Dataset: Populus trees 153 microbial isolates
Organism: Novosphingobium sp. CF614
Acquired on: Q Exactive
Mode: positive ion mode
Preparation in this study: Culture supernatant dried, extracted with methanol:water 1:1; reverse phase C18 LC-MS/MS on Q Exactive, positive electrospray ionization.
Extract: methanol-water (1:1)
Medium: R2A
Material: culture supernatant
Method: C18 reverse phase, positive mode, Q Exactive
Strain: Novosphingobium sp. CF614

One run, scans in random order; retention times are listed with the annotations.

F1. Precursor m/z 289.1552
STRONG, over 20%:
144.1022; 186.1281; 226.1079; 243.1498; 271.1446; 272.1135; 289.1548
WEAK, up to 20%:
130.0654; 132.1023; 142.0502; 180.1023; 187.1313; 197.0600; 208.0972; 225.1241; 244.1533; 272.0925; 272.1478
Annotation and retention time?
Likely formula C16H20N2O3 ([M+H]+, ion C16H21N2O3+). Class: Carboxylic acids and derivatives. Retention time: 3.2 min.
Fragment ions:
289.1548 = precursor
271.1446 = C16H19N2O2+ (H2O lost)
243.1498 = C15H19N2O+ (CH2O2 lost)
225.1241 = C11H17N2O3+ (C5H4 lost)
208.0972 = C11H14NO3+ (C5H7N lost)
197.0600 = C13H9O2+ (C3H12N2O lost)
186.1281 = C13H16N+
180.1023 = C10H14NO2+
144.1022 = C7H14NO2+
142.0502 = C6H8NO3+
132.1023 = C6H14NO2+
130.0654 = C9H8N+

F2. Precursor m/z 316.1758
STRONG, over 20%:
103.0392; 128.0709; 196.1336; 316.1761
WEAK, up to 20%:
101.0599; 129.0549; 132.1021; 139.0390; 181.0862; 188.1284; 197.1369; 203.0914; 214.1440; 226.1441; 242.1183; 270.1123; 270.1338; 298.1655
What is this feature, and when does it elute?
Ion formula C15H26NO6+; adduct and structure open. Retention time: 3.4 min.
Fragment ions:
316.1761 = precursor
298.1655 = C15H24NO5+ (H2O lost)
270.1338 = C13H20NO5+ (C2H6O lost)
226.1441 = C12H20NO3+ (C3H6O3 lost)
214.1440 = C11H20NO3+
203.0914 = C9H15O5+
196.1336 = C11H18NO2+
188.1284 = C9H18NO3+
181.0862 = C10H13O3+
139.0390 = C7H7O3+
132.1021 = C6H14NO2+
129.0549 = C6H9O3+
128.0709 = C6H10NO2+
103.0392 = C4H7O3+
101.0599 = C5H9O2+

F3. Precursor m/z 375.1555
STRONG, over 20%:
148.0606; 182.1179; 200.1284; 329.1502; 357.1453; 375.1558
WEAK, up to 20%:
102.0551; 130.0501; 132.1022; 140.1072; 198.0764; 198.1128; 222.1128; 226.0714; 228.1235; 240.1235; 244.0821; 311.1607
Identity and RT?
Likely formula C19H22N2O6 ([M+H]+, ion C19H23N2O6+). Retention time: 2.7 min.
Fragment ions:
375.1558 = precursor
357.1453 = C19H21N2O5+ (H2O lost)
329.1502 = C18H21N2O4+ (CH2O2 lost)
244.0821 = C10H14NO6+
240.1235 = C12H18NO4+
228.1235 = C11H18NO4+
226.0714 = C10H12NO5+
222.1128 = C12H16NO3+
200.1284 = C10H18NO3+
198.1128 = C10H16NO3+
198.0764 = C9H12NO4+
182.1179 = C10H16NO2+
148.0606 = C5H10NO4+
140.1072 = C8H14NO+
132.1022 = C6H14NO2+
130.0501 = C5H8NO3+
102.0551 = C4H8NO2+

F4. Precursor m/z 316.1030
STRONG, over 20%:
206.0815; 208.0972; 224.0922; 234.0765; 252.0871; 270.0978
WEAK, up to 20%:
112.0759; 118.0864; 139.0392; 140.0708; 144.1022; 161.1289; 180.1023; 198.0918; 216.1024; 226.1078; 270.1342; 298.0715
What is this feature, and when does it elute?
Likely formula C13H17NO8 ([M+H]+, ion C13H18NO8+). Retention time: 2.6 min.
Fragment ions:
270.0978 = C12H16NO6+ (CH2O2 lost)
252.0871 = C12H14NO5+ (CH2O2 + H2O lost)
234.0765 = C12H12NO4+ (CH6O4 lost)
226.1078 = C11H16NO4+ (C2H2O4 lost)
224.0922 = C11H14NO4+ (C2H4O4 lost)
208.0972 = C11H14NO3+
206.0815 = C11H12NO3+
180.1023 = C10H14NO2+
144.1022 = C7H14NO2+
140.0708 = C7H10NO2+
139.0392 = C7H7O3+
118.0864 = C5H12NO2+
112.0759 = C6H10NO+

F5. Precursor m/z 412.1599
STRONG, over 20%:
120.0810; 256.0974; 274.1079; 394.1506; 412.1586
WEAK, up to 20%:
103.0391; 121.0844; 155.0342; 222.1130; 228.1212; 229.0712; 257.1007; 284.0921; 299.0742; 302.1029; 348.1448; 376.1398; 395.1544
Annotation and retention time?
Likely formula C19H25NO9 ([M+H]+, ion C19H26NO9+). Retention time: 2.7 min.
Fragment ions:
412.1586 = precursor
394.1506 = C19H24NO8+ (H2O lost)
376.1398 = C19H22NO7+ (2 H2O lost)
348.1448 = C18H22NO6+ (CH2O2 + H2O lost)
302.1029 = C16H16NO5+
284.0921 = C16H14NO4+
274.1079 = C15H16NO4+
229.0712 = C10H13O6+
222.1130 = C12H16NO3+
155.0342 = C7H7O4+
120.0810 = C8H10N+
103.0391 = C4H7O3+

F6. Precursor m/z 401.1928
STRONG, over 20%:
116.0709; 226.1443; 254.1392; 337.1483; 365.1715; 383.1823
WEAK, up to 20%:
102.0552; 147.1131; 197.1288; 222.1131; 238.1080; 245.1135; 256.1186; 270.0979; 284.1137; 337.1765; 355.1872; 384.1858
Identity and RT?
Likely formula C18H28N2O8 ([M+H]+, ion C18H29N2O8+). Class: Carboxylic acids and derivatives. Retention time: 3.1 min.
Fragment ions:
383.1823 = C18H27N2O7+ (H2O lost)
365.1715 = C18H25N2O6+ (2 H2O lost)
355.1872 = C17H27N2O6+ (CH2O2 lost)
337.1765 = C17H25N2O5+ (CH2O2 + H2O lost)
284.1137 = C13H18NO6+
270.0979 = C12H16NO6+
256.1186 = C12H18NO5+
254.1392 = C13H20NO4+
245.1135 = C10H17N2O5+
238.1080 = C12H16NO4+
226.1443 = C12H20NO3+
222.1131 = C12H16NO3+
197.1288 = C10H17N2O2+
147.1131 = C6H15N2O2+
116.0709 = C5H10NO2+
102.0552 = C4H8NO2+

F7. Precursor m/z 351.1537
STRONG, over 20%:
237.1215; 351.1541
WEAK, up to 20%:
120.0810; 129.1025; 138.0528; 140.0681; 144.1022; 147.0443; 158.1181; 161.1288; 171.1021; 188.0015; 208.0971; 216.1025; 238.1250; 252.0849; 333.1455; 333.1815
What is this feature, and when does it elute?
Likely formula C15H24N2O6 ([M+Na]+, ion C15H24N2NaO6+). Class: Carboxylic acids and derivatives. Retention time: 2.6 min.
Fragment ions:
351.1541 = precursor
252.0849 = C10H15NNaO5+ (C5H9NO lost)
237.1215 = C10H18N2NaO3+
171.1021 = C9H15O3+
144.1022 = C7H14NO2+
138.0528 = C5H9NNaO2+

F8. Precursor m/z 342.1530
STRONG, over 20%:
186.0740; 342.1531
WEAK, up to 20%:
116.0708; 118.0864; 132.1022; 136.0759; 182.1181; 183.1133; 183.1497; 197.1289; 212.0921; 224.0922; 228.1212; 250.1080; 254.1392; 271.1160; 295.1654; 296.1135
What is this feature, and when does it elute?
Likely formula C14H25NO7 ([M+Na]+, ion C14H25NNaO7+). Class: Carboxylic acids and derivatives. This ion alone may not settle the call. Retention time: 2.9 min.
Fragment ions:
342.1531 = precursor
271.1160 = C11H20NaO6+ (C3H5NO lost)
254.1392 = C13H20NO4+ (CH5NaO3 lost)
250.1080 = C13H16NO4+ (CH9NaO3 lost)
228.1212 = C9H19NNaO4+
224.0922 = C11H14NO4+
212.0921 = C10H14NO4+
186.0740 = C6H13NNaO4+
182.1181 = C10H16NO2+
136.0759 = C8H10NO+
132.1022 = C6H14NO2+
118.0864 = C5H12NO2+
116.0708 = C5H10NO2+

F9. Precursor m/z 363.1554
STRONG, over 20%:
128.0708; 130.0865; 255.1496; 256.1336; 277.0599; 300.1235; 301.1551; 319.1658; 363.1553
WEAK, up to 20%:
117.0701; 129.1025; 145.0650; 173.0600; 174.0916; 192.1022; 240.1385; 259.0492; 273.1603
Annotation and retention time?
Likely formula C18H22N2O6 ([M+H]+, ion C18H23N2O6+). Retention time: 2.8 min.
Fragment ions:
363.1553 = precursor
319.1658 = C17H23N2O4+ (CO2 lost)
301.1551 = C17H21N2O3+ (CH2O3 lost)
300.1235 = C17H18NO4+ (CH5NO2 lost)
273.1603 = C16H21N2O2+ (C2H2O4 lost)
256.1336 = C16H18NO2+
255.1496 = C16H19N2O+
240.1385 = C16H18NO+
192.1022 = C11H14NO2+
174.0916 = C11H12NO+
173.0600 = C11H9O2+
145.0650 = C10H9O+
130.0865 = C6H12NO2+
129.1025 = C6H13N2O+
128.0708 = C6H10NO2+
117.0701 = C9H9+

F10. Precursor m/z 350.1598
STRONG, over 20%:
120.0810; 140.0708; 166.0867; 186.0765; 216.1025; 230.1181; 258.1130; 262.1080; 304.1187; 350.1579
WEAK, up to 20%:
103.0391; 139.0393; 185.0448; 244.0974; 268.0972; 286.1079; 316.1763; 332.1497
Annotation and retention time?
Likely formula C18H23NO6 ([M+H]+, ion C18H24NO6+). Retention time: 3.4 min.
Fragment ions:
350.1579 = precursor
332.1497 = C18H22NO5+ (H2O lost)
304.1187 = C16H18NO5+ (C2H6O lost)
286.1079 = C16H16NO4+ (C2H8O2 lost)
268.0972 = C16H14NO3+ (C2H10O3 lost)
262.1080 = C14H16NO4+ (C4H8O2 lost)
258.1130 = C15H16NO3+ (C3H8O3 lost)
244.0974 = C14H14NO3+
230.1181 = C14H16NO2+
216.1025 = C13H14NO2+
186.0765 = C8H12NO4+
185.0448 = C8H9O5+
166.0867 = C9H12NO2+
140.0708 = C7H10NO2+
139.0393 = C7H7O3+
120.0810 = C8H10N+
103.0391 = C4H7O3+

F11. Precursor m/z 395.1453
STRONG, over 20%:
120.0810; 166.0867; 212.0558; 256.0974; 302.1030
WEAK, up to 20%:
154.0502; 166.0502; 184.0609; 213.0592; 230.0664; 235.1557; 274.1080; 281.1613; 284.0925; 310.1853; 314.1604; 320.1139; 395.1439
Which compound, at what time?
Likely formula C18H22N2O8 ([M+H]+, ion C18H23N2O8+). Class: Carboxylic acids and derivatives. Retention time: 2.6 min.
Fragment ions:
395.1439 = precursor
320.1139 = C16H18NO6+ (C2H5NO2 lost)
302.1030 = C16H16NO5+ (C2H7NO3 lost)
284.0925 = C16H14NO4+
274.1080 = C15H16NO4+
256.0974 = C15H14NO3+
230.0664 = C9H12NO6+
212.0558 = C9H10NO5+
184.0609 = C8H10NO4+
166.0867 = C9H12NO2+
166.0502 = C8H8NO3+
154.0502 = C7H8NO3+
120.0810 = C8H10N+

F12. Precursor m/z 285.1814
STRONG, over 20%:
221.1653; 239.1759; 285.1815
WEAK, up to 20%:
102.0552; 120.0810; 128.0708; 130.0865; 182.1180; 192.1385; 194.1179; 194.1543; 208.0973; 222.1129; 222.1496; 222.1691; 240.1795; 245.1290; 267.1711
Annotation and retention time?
Ion formula C14H25N2O4+; adduct and structure open. Class: Carboxylic acids and derivatives. Retention time: 2.8 min.
Fragment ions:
285.1815 = precursor
239.1759 = C13H23N2O2+ (CH2O2 lost)
221.1653 = C13H21N2O+ (CH2O2 + H2O lost)

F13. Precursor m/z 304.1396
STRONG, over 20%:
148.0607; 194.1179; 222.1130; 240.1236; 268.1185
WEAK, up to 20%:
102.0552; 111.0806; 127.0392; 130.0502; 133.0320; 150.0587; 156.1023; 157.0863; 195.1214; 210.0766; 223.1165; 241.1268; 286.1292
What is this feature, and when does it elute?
Ion formula C13H22NO7+; adduct and structure open. Class: Carboxylic acids and derivatives. Retention time: 2.7 min.
Fragment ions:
286.1292 = C13H20NO6+ (H2O lost)
268.1185 = C13H18NO5+ (2 H2O lost)
240.1236 = C12H18NO4+ (CH2O2 + H2O lost)
222.1130 = C12H16NO3+ (CH6O4 lost)
210.0766 = C10H12NO4+ (C3H10O3 lost)
194.1179 = C11H16NO2+
156.1023 = C8H14NO2+
148.0607 = C5H10NO4+
130.0502 = C5H8NO3+
102.0552 = C4H8NO2+

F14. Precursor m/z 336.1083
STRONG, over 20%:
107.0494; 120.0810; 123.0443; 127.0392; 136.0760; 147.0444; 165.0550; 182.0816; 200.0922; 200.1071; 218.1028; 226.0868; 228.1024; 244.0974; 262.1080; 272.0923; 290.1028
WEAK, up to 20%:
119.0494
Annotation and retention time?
Likely formula C16H17NO7 ([M+H]+, ion C16H18NO7+). Class: Carboxylic acids and derivatives. Retention time: 2.8 min.
Fragment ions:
290.1028 = C15H16NO5+ (CH2O2 lost)
272.0923 = C15H14NO4+ (CH2O2 + H2O lost)
262.1080 = C14H16NO4+ (C2H2O3 lost)
244.0974 = C14H14NO3+ (C2H4O4 lost)
228.1024 = C14H14NO2+
226.0868 = C14H12NO2+
200.1071 = C13H14NO+
200.0922 = C9H14NO4+
182.0816 = C9H12NO3+
165.0550 = C9H9O3+
147.0444 = C9H7O2+
136.0760 = C8H10NO+
127.0392 = C6H7O3+
123.0443 = C7H7O2+
120.0810 = C8H10N+
119.0494 = C8H7O+
107.0494 = C7H7O+

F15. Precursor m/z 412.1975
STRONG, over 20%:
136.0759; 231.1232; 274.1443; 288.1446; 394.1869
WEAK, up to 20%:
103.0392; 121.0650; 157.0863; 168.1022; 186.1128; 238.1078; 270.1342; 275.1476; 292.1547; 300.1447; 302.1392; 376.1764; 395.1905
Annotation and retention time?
Ion formula C20H30NO8+; adduct and structure open. Class: Carboxylic acids and derivatives. Retention time: 3.4 min.
Fragment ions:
394.1869 = C20H28NO7+ (H2O lost)
376.1764 = C20H26NO6+ (2 H2O lost)
302.1392 = C17H20NO4+
300.1447 = C14H22NO6+
292.1547 = C16H22NO4+
288.1446 = C13H22NO6+
274.1443 = C16H20NO3+
270.1342 = C13H20NO5+
238.1078 = C12H16NO4+
231.1232 = C11H19O5+
186.1128 = C9H16NO3+
168.1022 = C9H14NO2+
157.0863 = C8H13O3+
136.0759 = C8H10NO+
121.0650 = C8H9O+
103.0392 = C4H7O3+

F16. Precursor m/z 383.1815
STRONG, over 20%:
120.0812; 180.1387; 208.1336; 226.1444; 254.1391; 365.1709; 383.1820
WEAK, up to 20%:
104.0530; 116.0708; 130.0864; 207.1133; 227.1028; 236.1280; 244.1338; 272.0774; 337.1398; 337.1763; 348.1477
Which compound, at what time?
Tentative composition C18H27N2O7+. Retention time: 3.2 min.
Fragment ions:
383.1820 = precursor
365.1709 = C18H25N2O6+ (H2O lost)
337.1763 = C17H25N2O5+ (CH2O2 lost)
337.1398 = C16H21N2O6+ (C2H6O lost)
272.0774 = C11H14NO7+
254.1391 = C13H20NO4+
244.1338 = C15H18NO2+
236.1280 = C13H18NO3+
227.1028 = C10H15N2O4+
226.1444 = C12H20NO3+
208.1336 = C12H18NO2+
207.1133 = C11H15N2O2+
180.1387 = C11H18NO+
130.0864 = C6H12NO2+
120.0812 = C8H10N+
116.0708 = C5H10NO2+

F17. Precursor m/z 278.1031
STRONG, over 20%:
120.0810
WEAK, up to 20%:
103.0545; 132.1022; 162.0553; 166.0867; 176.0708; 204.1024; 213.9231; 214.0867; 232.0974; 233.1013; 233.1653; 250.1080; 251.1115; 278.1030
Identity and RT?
Ion formula C14H16NO5+; adduct and structure open. Class: Carboxylic acids and derivatives. Retention time: 3.4 min.
Fragment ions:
278.1030 = precursor
250.1080 = C13H16NO4+ (CO lost)
232.0974 = C13H14NO3+ (CH2O2 lost)
120.0810 = C8H10N+
